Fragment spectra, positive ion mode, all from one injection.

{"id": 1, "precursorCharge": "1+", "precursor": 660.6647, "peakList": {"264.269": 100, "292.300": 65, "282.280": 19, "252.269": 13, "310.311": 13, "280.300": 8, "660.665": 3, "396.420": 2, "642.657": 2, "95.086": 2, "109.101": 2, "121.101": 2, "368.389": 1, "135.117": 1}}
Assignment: The ion is C44H86NO2+. It comes off at 4035 s.
Annotated peaks: m/z 252.269 C17H34N+; m/z 264.269 C18H34N+; m/z 280.300 C19H38N+; m/z 282.280 C18H36NO+; m/z 292.300 C20H38N+; m/z 310.311 C20H40NO+; m/z 660.665 C44H86NO2+ precursor

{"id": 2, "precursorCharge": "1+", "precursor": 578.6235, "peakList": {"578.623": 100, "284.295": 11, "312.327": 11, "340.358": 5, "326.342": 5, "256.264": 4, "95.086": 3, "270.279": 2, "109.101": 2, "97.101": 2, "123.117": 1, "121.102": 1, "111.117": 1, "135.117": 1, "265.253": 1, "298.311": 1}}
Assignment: Likely formula C39H79NO ([M+H]+, ion C39H80NO+). It comes off at 4063 s.
Annotated peaks: m/z 95.086 C7H11+; m/z 97.101 C7H13+; m/z 109.101 C8H13+; m/z 111.117 C8H15+; m/z 121.102 C9H13+; m/z 123.117 C9H15+; m/z 135.117 C10H15+; m/z 256.264 C16H34NO+; m/z 265.253 C18H33O+; m/z 270.279 C17H36NO+; m/z 284.295 C18H38NO+; m/z 298.311 C19H40NO+; m/z 312.327 C20H42NO+; m/z 326.342 C21H44NO+; m/z 340.358 C22H46NO+; m/z 578.623 C39H80NO+ precursor
Structure candidates for C39H79NO [M+H]+, most likely first: nonatriacontanamide, CCCCCCCCCCCCCCCCCCCCCCCCCCCCCCCCCCCCCCC(N)=O: 0.09; N-octadecylhenicosanamide, CCCCCCCCCCCCCCCCCCCCC(=O)NCCCCCCCCCCCCCCCCCC: 0.06; CCCCCCCCCCCCCCCCCCCCCC(=O)NCCCCCCCCCCCCCCCCC (in silico): 0.04; CCCCCCCCCCCCCCCCCCCNC(=O)CCCCCCCCCCCCCCCCCCC (in silico): 0.04; other: 0.77

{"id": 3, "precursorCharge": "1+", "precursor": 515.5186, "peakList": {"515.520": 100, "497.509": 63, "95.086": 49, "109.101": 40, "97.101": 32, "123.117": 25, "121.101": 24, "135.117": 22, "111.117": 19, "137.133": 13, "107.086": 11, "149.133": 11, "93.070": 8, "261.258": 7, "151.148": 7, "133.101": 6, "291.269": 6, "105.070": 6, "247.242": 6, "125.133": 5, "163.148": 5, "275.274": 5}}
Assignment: Best ion formula, uncertain: C36H67O+. It comes off at 4066 s.
Annotated peaks: m/z 93.070 C7H9+; m/z 95.086 C7H11+; m/z 97.101 C7H13+; m/z 105.070 C8H9+; m/z 107.086 C8H11+; m/z 109.101 C8H13+; m/z 111.117 C8H15+; m/z 121.101 C9H13+; m/z 123.117 C9H15+; m/z 125.133 C9H17+; m/z 133.101 C10H13+; m/z 135.117 C10H15+; m/z 137.133 C10H17+; m/z 149.133 C11H17+; m/z 151.148 C11H19+; m/z 163.148 C12H19+; m/z 247.242 C18H31+; m/z 261.258 C19H33+; m/z 275.274 C20H35+; m/z 291.269 C20H35O+; m/z 497.509 C36H65+ (loss of H2O); m/z 515.520 C36H67O+ precursor

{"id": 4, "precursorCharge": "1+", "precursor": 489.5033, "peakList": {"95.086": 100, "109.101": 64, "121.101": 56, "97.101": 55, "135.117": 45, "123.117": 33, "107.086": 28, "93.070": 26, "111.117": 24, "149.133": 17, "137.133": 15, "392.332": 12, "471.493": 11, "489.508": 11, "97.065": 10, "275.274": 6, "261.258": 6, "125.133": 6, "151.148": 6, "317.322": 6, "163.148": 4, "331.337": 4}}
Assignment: The ion is C34H65O+. It comes off at 4070 s.
Annotated peaks: m/z 93.070 C7H9+; m/z 95.086 C7H11+; m/z 97.065 C6H9O+; m/z 97.101 C7H13+; m/z 107.086 C8H11+; m/z 109.101 C8H13+; m/z 111.117 C8H15+; m/z 121.101 C9H13+; m/z 123.117 C9H15+; m/z 125.133 C9H17+; m/z 135.117 C10H15+; m/z 137.133 C10H17+; m/z 149.133 C11H17+; m/z 151.148 C11H19+; m/z 163.148 C12H19+; m/z 261.258 C19H33+; m/z 275.274 C20H35+; m/z 317.322 C23H41+; m/z 331.337 C24H43+; m/z 471.493 C34H63+ (loss of H2O); m/z 489.508 C34H65O+ precursor

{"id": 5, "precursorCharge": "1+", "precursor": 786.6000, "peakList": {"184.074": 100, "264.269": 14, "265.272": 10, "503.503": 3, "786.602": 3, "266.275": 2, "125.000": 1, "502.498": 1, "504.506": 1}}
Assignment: Fragments are those of a phosphatidylcholine. Mass fits PC 36:2, C44H84NO8P, as [M+H]+. It comes off at 4084 s.
Annotated peaks: m/z 184.074 C5H15NO4P+; m/z 264.269 C18H34N+; m/z 786.602 C44H85NO8P+ precursor

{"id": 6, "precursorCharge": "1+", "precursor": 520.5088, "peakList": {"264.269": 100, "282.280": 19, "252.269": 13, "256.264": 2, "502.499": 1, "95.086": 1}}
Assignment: ceramide; Cer 18:1;O2/16:0; C34H67NO3; [M+H-H2O]+. It comes off at 4104 s.
Annotated peaks: m/z 252.269 C17H34N+; m/z 264.269 C18H34N+; m/z 282.280 C18H36NO+

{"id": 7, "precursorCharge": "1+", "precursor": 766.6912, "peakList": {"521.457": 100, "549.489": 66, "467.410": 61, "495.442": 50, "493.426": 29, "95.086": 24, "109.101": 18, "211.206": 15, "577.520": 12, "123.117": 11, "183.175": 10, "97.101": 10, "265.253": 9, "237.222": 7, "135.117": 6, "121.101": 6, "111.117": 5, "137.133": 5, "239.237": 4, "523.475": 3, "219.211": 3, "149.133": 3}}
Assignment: [M+NH4]+ of TG 44:1, C47H88O6 (rule-based lipid annotation). It comes off at 4115 s.
Annotated peaks: m/z 95.086 C7H11+; m/z 97.101 C7H13+; m/z 109.101 C8H13+; m/z 111.117 C8H15+; m/z 121.101 C9H13+; m/z 123.117 C9H15+; m/z 135.117 C10H15+; m/z 137.133 C10H17+; m/z 183.175 C12H23O+; m/z 211.206 C14H27O+; m/z 237.222 C16H29O+; m/z 239.237 C16H31O+; m/z 265.253 C18H33O+; m/z 467.410 C29H55O4+; m/z 493.426 C31H57O4+; m/z 495.442 C31H59O4+; m/z 521.457 C33H61O4+; m/z 549.489 C35H65O4+; m/z 577.520 C37H69O4+

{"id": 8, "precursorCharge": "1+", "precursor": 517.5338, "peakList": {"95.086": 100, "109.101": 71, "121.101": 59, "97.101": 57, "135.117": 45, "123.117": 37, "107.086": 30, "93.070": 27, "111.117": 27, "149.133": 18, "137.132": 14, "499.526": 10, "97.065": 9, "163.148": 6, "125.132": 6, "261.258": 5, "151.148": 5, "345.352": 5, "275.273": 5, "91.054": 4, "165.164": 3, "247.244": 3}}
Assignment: The ion is C36H69O+. It comes off at 4148 s.
Annotated peaks: m/z 93.070 C7H9+; m/z 95.086 C7H11+; m/z 97.065 C6H9O+; m/z 97.101 C7H13+; m/z 107.086 C8H11+; m/z 109.101 C8H13+; m/z 111.117 C8H15+; m/z 121.101 C9H13+; m/z 123.117 C9H15+; m/z 125.132 C9H17+; m/z 135.117 C10H15+; m/z 137.132 C10H17+; m/z 149.133 C11H17+; m/z 151.148 C11H19+; m/z 163.148 C12H19+; m/z 261.258 C19H33+; m/z 275.273 C20H35+; m/z 345.352 C25H45+; m/z 499.526 C36H67+ (loss of H2O)

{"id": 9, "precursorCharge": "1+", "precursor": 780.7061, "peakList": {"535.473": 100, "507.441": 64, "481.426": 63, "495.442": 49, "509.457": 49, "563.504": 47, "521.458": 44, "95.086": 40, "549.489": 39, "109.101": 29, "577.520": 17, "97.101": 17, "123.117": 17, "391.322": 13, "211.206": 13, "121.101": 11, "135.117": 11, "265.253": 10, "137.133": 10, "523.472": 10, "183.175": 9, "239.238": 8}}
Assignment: triacylglycerol; TG 45:1; C48H90O6; [M+NH4]+. It comes off at 4149 s.
Annotated peaks: m/z 95.086 C7H11+; m/z 97.101 C7H13+; m/z 109.101 C8H13+; m/z 121.101 C9H13+; m/z 123.117 C9H15+; m/z 135.117 C10H15+; m/z 137.133 C10H17+; m/z 183.175 C12H23O+; m/z 211.206 C14H27O+; m/z 239.238 C16H31O+; m/z 265.253 C18H33O+; m/z 391.322 C25H43O3+; m/z 481.426 C30H57O4+; m/z 495.442 C31H59O4+; m/z 507.441 C32H59O4+; m/z 509.457 C32H61O4+; m/z 521.458 C33H61O4+; m/z 523.472 C33H63O4+; m/z 535.473 C34H63O4+; m/z 549.489 C35H65O4+; m/z 563.504 C36H67O4+; m/z 577.520 C37H69O4+

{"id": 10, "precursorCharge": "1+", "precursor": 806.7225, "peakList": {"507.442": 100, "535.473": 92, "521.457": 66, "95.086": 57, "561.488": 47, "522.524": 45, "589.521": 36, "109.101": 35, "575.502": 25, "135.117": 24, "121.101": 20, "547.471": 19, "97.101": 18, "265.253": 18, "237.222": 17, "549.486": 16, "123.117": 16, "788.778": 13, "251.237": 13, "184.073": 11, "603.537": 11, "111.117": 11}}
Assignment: The ion is C50H96NO6+. It comes off at 4150 s.
Annotated peaks: m/z 95.086 C7H11+; m/z 97.101 C7H13+; m/z 109.101 C8H13+; m/z 111.117 C8H15+; m/z 121.101 C9H13+; m/z 123.117 C9H15+; m/z 135.117 C10H15+; m/z 184.073 C9H12O4+•; m/z 237.222 C16H29O+; m/z 251.237 C17H31O+; m/z 265.253 C18H33O+; m/z 507.442 C32H59O4+; m/z 521.457 C33H61O4+; m/z 522.524 C34H68NO2+; m/z 535.473 C34H63O4+; m/z 547.471 C35H63O4+; m/z 549.486 C35H65O4+; m/z 561.488 C36H65O4+; m/z 575.502 C37H67O4+; m/z 589.521 C38H69O4+; m/z 603.537 C39H71O4+

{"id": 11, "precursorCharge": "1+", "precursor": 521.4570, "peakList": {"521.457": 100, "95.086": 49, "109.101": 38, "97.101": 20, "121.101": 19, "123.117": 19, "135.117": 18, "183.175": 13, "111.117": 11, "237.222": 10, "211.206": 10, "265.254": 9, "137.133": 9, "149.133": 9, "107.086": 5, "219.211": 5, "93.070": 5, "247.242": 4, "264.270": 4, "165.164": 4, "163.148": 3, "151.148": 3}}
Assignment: Likely formula C33H62O5 ([M+H-H2O]+, ion C33H61O4+). Likely class: Glycerolipids. It comes off at 4177 s.
Annotated peaks: m/z 93.070 C7H9+; m/z 95.086 C7H11+; m/z 97.101 C7H13+; m/z 107.086 C8H11+; m/z 109.101 C8H13+; m/z 111.117 C8H15+; m/z 121.101 C9H13+; m/z 123.117 C9H15+; m/z 135.117 C10H15+; m/z 137.133 C10H17+; m/z 149.133 C11H17+; m/z 151.148 C11H19+; m/z 163.148 C12H19+; m/z 165.164 C12H21+; m/z 183.175 C12H23O+; m/z 211.206 C14H27O+; m/z 219.211 C16H27+; m/z 237.222 C16H29O+; m/z 247.242 C18H31+; m/z 265.254 C18H33O+; m/z 521.457 C33H61O4+ precursor

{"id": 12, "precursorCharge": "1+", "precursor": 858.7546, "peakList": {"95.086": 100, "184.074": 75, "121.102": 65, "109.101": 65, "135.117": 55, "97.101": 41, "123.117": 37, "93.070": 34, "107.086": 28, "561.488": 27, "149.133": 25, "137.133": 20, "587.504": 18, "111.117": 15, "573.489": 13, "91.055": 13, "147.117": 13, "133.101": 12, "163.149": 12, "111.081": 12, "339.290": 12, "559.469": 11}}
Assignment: Level 3: TG 51:4 | C54H96O6 | [M+NH4]+. Only the total of carbons and double bonds is known. It comes off at 4178 s.
Annotated peaks: m/z 91.055 C7H7+; m/z 93.070 C7H9+; m/z 95.086 C7H11+; m/z 97.101 C7H13+; m/z 107.086 C8H11+; m/z 109.101 C8H13+; m/z 111.081 C7H11O+; m/z 111.117 C8H15+; m/z 121.102 C9H13+; m/z 123.117 C9H15+; m/z 133.101 C10H13+; m/z 135.117 C10H15+; m/z 137.133 C10H17+; m/z 147.117 C11H15+; m/z 149.133 C11H17+; m/z 163.149 C12H19+; m/z 339.290 C21H39O3+; m/z 561.488 C36H65O4+; m/z 573.489 C37H65O4+; m/z 587.504 C38H67O4+

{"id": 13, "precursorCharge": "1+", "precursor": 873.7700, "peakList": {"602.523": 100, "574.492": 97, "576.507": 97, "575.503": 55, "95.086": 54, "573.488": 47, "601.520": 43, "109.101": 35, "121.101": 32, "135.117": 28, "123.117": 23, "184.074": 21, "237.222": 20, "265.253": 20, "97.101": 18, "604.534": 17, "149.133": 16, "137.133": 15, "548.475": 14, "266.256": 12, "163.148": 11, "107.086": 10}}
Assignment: Ion C54H101N2O6+; neutral C54H97NO6, RDBE 7; structure open. It comes off at 4184 s.
Annotated peaks: m/z 95.086 C7H11+; m/z 97.101 C7H13+; m/z 107.086 C8H11+; m/z 109.101 C8H13+; m/z 121.101 C9H13+; m/z 123.117 C9H15+; m/z 135.117 C10H15+; m/z 137.133 C10H17+; m/z 149.133 C11H17+; m/z 163.148 C12H19+; m/z 184.074 C9H12O4+•; m/z 237.222 C16H29O+; m/z 265.253 C18H33O+; m/z 573.488 C37H65O4+; m/z 601.520 C39H69O4+; m/z 604.534 C38H70NO4+

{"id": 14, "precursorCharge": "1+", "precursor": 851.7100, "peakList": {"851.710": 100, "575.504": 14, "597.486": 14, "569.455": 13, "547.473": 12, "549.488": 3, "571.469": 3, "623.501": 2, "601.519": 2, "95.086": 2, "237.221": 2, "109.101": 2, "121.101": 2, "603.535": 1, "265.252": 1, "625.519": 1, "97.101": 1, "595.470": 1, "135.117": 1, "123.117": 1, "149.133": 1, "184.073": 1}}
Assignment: Likely formula C53H96O6 ([M+Na]+, ion C53H96NaO6+). It comes off at 4186 s.
Annotated peaks: m/z 95.086 C7H11+; m/z 97.101 C7H13+; m/z 109.101 C8H13+; m/z 121.101 C9H13+; m/z 123.117 C9H15+; m/z 135.117 C10H15+; m/z 149.133 C11H17+; m/z 237.221 C16H29O+; m/z 265.252 C18H33O+; m/z 571.469 C35H64NaO4+; m/z 595.470 C37H64NaO4+; m/z 623.501 C39H68NaO4+; m/z 851.710 C53H96NaO6+ precursor

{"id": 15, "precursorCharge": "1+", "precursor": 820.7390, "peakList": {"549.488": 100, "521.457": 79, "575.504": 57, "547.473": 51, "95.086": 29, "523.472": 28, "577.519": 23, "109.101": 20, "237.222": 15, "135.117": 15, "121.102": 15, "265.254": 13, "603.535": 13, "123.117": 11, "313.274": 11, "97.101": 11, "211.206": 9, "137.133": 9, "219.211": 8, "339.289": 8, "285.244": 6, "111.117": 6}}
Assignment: Level 3: TG 48:2 | C51H94O6 | [M+NH4]+. Only the total of carbons and double bonds is known. It comes off at 4190 s.
Annotated peaks: m/z 95.086 C7H11+; m/z 97.101 C7H13+; m/z 109.101 C8H13+; m/z 111.117 C8H15+; m/z 121.102 C9H13+; m/z 123.117 C9H15+; m/z 135.117 C10H15+; m/z 137.133 C10H17+; m/z 211.206 C14H27O+; m/z 219.211 C16H27+; m/z 237.222 C16H29O+; m/z 265.254 C18H33O+; m/z 285.244 C17H33O3+; m/z 313.274 C19H37O3+; m/z 339.289 C21H39O3+; m/z 521.457 C33H61O4+; m/z 523.472 C33H63O4+; m/z 547.473 C35H63O4+; m/z 549.488 C35H65O4+; m/z 575.504 C37H67O4+; m/z 577.519 C37H69O4+; m/z 603.535 C39H71O4+

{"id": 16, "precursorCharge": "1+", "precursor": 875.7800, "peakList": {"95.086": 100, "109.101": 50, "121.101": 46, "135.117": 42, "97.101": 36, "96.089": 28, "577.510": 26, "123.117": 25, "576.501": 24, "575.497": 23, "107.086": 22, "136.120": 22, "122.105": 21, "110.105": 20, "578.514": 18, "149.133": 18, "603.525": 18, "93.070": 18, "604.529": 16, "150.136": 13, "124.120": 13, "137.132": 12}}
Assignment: The ion is C54H103N2O6+. Another ion of the same compound would help confirm this. It comes off at 4192 s.
Annotated peaks: m/z 93.070 C7H9+; m/z 95.086 C7H11+; m/z 97.101 C7H13+; m/z 107.086 C8H11+; m/z 109.101 C8H13+; m/z 121.101 C9H13+; m/z 123.117 C9H15+; m/z 135.117 C10H15+; m/z 137.132 C10H17+; m/z 149.133 C11H17+; m/z 576.501 C36H66NO4+; m/z 577.510 C36H67NO4+•; m/z 578.514 C36H68NO4+; m/z 603.525 C38H69NO4+•; m/z 604.529 C38H70NO4+

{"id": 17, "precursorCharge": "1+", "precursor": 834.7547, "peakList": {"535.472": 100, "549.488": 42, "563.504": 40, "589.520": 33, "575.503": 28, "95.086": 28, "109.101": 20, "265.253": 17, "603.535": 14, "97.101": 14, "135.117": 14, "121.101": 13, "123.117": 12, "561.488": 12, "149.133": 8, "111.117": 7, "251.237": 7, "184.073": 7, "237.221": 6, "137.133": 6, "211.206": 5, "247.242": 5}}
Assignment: Level 3: TG 49:2 | C52H96O6 | [M+NH4]+. It comes off at 4196 s.
Annotated peaks: m/z 95.086 C7H11+; m/z 97.101 C7H13+; m/z 109.101 C8H13+; m/z 111.117 C8H15+; m/z 121.101 C9H13+; m/z 123.117 C9H15+; m/z 135.117 C10H15+; m/z 137.133 C10H17+; m/z 149.133 C11H17+; m/z 211.206 C14H27O+; m/z 237.221 C16H29O+; m/z 247.242 C18H31+; m/z 251.237 C17H31O+; m/z 265.253 C18H33O+; m/z 535.472 C34H63O4+; m/z 549.488 C35H65O4+; m/z 561.488 C36H65O4+; m/z 563.504 C36H67O4+; m/z 575.503 C37H67O4+; m/z 589.520 C38H69O4+; m/z 603.535 C39H71O4+

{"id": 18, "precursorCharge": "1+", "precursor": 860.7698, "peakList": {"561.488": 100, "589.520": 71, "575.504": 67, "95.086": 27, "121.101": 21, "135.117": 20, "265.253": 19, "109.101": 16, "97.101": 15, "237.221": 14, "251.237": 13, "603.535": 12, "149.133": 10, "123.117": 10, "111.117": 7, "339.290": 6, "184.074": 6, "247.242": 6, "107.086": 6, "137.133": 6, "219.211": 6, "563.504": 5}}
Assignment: [M+NH4]+ of TG 51:3, C54H98O6 (rule-based lipid annotation). Only the total of carbons and double bonds is known. It comes off at 4203 s.
Annotated peaks: m/z 95.086 C7H11+; m/z 97.101 C7H13+; m/z 107.086 C8H11+; m/z 109.101 C8H13+; m/z 111.117 C8H15+; m/z 121.101 C9H13+; m/z 123.117 C9H15+; m/z 135.117 C10H15+; m/z 137.133 C10H17+; m/z 149.133 C11H17+; m/z 219.211 C16H27+; m/z 237.221 C16H29O+; m/z 247.242 C18H31+; m/z 251.237 C17H31O+; m/z 265.253 C18H33O+; m/z 339.290 C21H39O3+; m/z 561.488 C36H65O4+; m/z 563.504 C36H67O4+; m/z 575.504 C37H67O4+; m/z 589.520 C38H69O4+; m/z 603.535 C39H71O4+

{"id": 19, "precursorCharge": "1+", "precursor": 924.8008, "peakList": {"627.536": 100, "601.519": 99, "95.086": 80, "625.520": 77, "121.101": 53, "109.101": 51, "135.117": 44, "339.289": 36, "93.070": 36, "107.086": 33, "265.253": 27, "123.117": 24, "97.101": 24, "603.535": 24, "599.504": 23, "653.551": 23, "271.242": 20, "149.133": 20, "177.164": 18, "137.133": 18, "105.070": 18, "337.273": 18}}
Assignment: [M+NH4]+ of TG 56:6, C59H102O6 (rule-based lipid annotation). It comes off at 4218 s.
Annotated peaks: m/z 93.070 C7H9+; m/z 95.086 C7H11+; m/z 97.101 C7H13+; m/z 105.070 C8H9+; m/z 107.086 C8H11+; m/z 109.101 C8H13+; m/z 121.101 C9H13+; m/z 123.117 C9H15+; m/z 135.117 C10H15+; m/z 137.133 C10H17+; m/z 149.133 C11H17+; m/z 177.164 C13H21+; m/z 265.253 C18H33O+; m/z 271.242 C20H31+; m/z 337.273 C21H37O3+; m/z 339.289 C21H39O3+; m/z 599.504 C39H67O4+; m/z 601.519 C39H69O4+; m/z 603.535 C39H71O4+; m/z 625.520 C41H69O4+; m/z 627.536 C41H71O4+; m/z 653.551 C43H73O4+

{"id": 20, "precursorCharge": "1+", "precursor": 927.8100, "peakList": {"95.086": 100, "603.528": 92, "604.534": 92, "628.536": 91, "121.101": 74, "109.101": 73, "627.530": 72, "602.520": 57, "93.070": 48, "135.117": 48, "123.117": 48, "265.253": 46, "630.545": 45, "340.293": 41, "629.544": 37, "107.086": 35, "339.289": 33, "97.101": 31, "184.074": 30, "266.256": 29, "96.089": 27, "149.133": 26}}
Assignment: Best ion formula, uncertain: C58H107N2O6+. Another ion of the same compound would help confirm this. It comes off at 4223 s.
Annotated peaks: m/z 93.070 C7H9+; m/z 95.086 C7H11+; m/z 97.101 C7H13+; m/z 107.086 C8H11+; m/z 109.101 C8H13+; m/z 121.101 C9H13+; m/z 123.117 C9H15+; m/z 135.117 C10H15+; m/z 149.133 C11H17+; m/z 184.074 C9H12O4+•; m/z 265.253 C18H33O+; m/z 339.289 C21H39O3+; m/z 604.534 C38H70NO4+; m/z 627.530 C36H71N2O6+; m/z 629.544 C36H73N2O6+; m/z 630.545 C40H72NO4+

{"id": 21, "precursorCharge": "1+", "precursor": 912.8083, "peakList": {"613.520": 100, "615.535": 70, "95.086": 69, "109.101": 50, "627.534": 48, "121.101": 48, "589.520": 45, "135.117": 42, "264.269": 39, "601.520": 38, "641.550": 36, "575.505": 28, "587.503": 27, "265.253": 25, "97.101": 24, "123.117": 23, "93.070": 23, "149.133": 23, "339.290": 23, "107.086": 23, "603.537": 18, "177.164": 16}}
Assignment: The ion is C58H106NO6+. It comes off at 4228 s.
Annotated peaks: m/z 93.070 C7H9+; m/z 95.086 C7H11+; m/z 97.101 C7H13+; m/z 107.086 C8H11+; m/z 109.101 C8H13+; m/z 121.101 C9H13+; m/z 123.117 C9H15+; m/z 135.117 C10H15+; m/z 149.133 C11H17+; m/z 177.164 C13H21+; m/z 264.269 C18H34N+; m/z 265.253 C18H33O+; m/z 339.290 C21H39O3+; m/z 575.505 C37H67O4+; m/z 587.503 C38H67O4+; m/z 589.520 C38H69O4+; m/z 601.520 C39H69O4+; m/z 603.537 C39H71O4+; m/z 613.520 C40H69O4+; m/z 615.535 C40H71O4+; m/z 627.534 C41H71O4+; m/z 641.550 C42H73O4+

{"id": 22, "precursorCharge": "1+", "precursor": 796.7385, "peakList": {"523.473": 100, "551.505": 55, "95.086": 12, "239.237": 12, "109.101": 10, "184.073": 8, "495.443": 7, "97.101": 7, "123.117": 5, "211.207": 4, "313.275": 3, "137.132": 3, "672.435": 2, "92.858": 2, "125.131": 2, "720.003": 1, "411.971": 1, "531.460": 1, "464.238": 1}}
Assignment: [M+NH4]+ of TG 46:0, C49H94O6 (rule-based lipid annotation). Only the total of carbons and double bonds is known. It comes off at 4231 s.
Annotated peaks: m/z 95.086 C7H11+; m/z 97.101 C7H13+; m/z 109.101 C8H13+; m/z 123.117 C9H15+; m/z 211.207 C14H27O+; m/z 239.237 C16H31O+; m/z 495.443 C31H59O4+; m/z 523.473 C33H63O4+; m/z 551.505 C35H67O4+

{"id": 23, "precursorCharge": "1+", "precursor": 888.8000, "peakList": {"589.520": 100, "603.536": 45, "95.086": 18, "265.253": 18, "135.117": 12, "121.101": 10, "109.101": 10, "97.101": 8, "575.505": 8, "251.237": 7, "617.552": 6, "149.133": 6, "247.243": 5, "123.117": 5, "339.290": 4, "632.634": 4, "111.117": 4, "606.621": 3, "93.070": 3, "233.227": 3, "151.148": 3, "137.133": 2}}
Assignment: triacylglycerol; TG 53:3; C56H102O6; [M+NH4]+. It comes off at 4242 s.
Annotated peaks: m/z 95.086 C7H11+; m/z 97.101 C7H13+; m/z 109.101 C8H13+; m/z 121.101 C9H13+; m/z 123.117 C9H15+; m/z 135.117 C10H15+; m/z 149.133 C11H17+; m/z 247.243 C18H31+; m/z 251.237 C17H31O+; m/z 265.253 C18H33O+; m/z 339.290 C21H39O3+; m/z 575.505 C37H67O4+; m/z 589.520 C38H69O4+; m/z 603.536 C39H71O4+; m/z 617.552 C40H73O4+

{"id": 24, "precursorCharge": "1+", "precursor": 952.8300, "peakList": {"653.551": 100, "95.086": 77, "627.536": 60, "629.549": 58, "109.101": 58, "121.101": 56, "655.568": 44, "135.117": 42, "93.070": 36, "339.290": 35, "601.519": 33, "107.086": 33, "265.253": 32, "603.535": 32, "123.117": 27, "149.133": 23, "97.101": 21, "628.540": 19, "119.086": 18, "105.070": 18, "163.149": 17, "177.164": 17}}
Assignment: [M+NH4]+ of TG 58:6, C61H106O6 (rule-based lipid annotation). It comes off at 4248 s.
Annotated peaks: m/z 93.070 C7H9+; m/z 95.086 C7H11+; m/z 97.101 C7H13+; m/z 105.070 C8H9+; m/z 107.086 C8H11+; m/z 109.101 C8H13+; m/z 119.086 C9H11+; m/z 121.101 C9H13+; m/z 123.117 C9H15+; m/z 135.117 C10H15+; m/z 149.133 C11H17+; m/z 163.149 C12H19+; m/z 177.164 C13H21+; m/z 265.253 C18H33O+; m/z 339.290 C21H39O3+; m/z 601.519 C39H69O4+; m/z 603.535 C39H71O4+; m/z 627.536 C41H71O4+; m/z 629.549 C41H73O4+; m/z 653.551 C43H73O4+; m/z 655.568 C43H75O4+

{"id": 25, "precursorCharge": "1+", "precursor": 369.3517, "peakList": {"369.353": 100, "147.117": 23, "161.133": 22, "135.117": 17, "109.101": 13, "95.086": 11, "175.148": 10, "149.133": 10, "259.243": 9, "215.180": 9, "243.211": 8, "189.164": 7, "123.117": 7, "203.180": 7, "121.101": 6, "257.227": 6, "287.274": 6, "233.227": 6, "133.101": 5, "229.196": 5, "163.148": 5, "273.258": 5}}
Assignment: The ion is C27H45+. It comes off at 4249 s.
Annotated peaks: m/z 95.086 C7H11+; m/z 109.101 C8H13+; m/z 121.101 C9H13+; m/z 123.117 C9H15+; m/z 133.101 C10H13+; m/z 135.117 C10H15+; m/z 147.117 C11H15+; m/z 149.133 C11H17+; m/z 161.133 C12H17+; m/z 163.148 C12H19+; m/z 175.148 C13H19+; m/z 189.164 C14H21+; m/z 203.180 C15H23+; m/z 215.180 C16H23+; m/z 229.196 C17H25+; m/z 233.227 C17H29+; m/z 243.211 C18H27+; m/z 257.227 C19H29+; m/z 259.243 C19H31+; m/z 273.258 C20H33+ (loss of C7H12); m/z 287.274 C21H35+ (loss of C6H10); m/z 369.353 C27H45+ precursor

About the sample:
Organism or sample type: Homo sapiens
Mass spectrometer: LTQ Orbitrap Velos
Study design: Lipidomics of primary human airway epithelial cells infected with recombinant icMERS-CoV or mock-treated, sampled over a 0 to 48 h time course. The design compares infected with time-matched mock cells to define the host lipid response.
Preparation in this study: MPLEx chloroform/methanol extraction of cells; lipid (organic) phase dried and analysed by reversed-phase LC-MS/MS on LTQ Orbitrap Velos, positive mode, HSS T3 column.
Method: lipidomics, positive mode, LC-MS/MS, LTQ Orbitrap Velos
Time: 0 h
Extract: MPLEx chloroform/methanol, lipid phase
Treatment: mock infection
Material: primary human airway epithelial cells
Dataset: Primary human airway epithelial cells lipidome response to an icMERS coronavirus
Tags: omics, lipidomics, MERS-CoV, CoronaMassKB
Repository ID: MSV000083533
